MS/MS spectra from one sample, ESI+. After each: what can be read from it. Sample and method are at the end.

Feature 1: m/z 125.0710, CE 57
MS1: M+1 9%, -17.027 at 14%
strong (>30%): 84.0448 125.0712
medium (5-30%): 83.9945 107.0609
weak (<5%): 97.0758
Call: Fragments: 107.0609 C6H7N2+, 84.0448 C4H6NO+. Ion formula C6H9N2O+; adduct and structure open. Retention time: 180 s.

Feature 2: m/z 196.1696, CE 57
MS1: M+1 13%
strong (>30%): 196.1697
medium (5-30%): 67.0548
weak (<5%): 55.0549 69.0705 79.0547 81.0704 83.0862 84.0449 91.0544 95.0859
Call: Assigned ions: 95.0859 C7H11+, 81.0704 C6H9+, 67.0548 C5H7+, 55.0549 C4H7+. Likely formula C12H21NO ([M+H]+, ion C12H22NO+). Retention time: 180 s.
Ranked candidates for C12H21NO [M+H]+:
  5-[(E)-oct-1-enyl]pyrrolidin-2-one, CCCCCCC=CC1CCC(=O)N1 (16%)
  none of these (84%)

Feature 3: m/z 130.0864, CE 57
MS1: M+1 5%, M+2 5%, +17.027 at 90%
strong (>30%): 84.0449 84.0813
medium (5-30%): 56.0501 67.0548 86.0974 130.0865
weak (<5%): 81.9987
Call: Assigned ions: 86.0974 C5H12N+, 84.0813 C5H10N+, 84.0449 C4H6NO+, 56.0501 C3H6N+. Ion formula C6H12NO2+; adduct and structure open. Retention time: 181 s.

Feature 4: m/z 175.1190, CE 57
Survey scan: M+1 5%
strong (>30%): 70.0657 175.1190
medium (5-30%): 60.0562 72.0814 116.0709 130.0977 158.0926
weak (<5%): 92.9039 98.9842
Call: Assigned ions: 130.0977 C5H12N3O+, 116.0709 C5H10NO2+, 72.0814 C4H10N+, 70.0657 C4H8N+. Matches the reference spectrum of Arginine. Formula C6H14N4O2, ion [M+H]+, structure N=C(N)NCCCC(N)C(=O)O. Isomers are not excluded. Retention time: 181 s.

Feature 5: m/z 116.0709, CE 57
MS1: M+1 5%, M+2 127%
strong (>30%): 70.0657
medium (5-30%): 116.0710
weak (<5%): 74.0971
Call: Ion formula C5H10NO2+; adduct and structure open. Possibly formed in the source. Retention time: 181 s.

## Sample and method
Instrument: Thermo Q Exactive HF hybrid Orbitrap
Run details: run type: blank
Study: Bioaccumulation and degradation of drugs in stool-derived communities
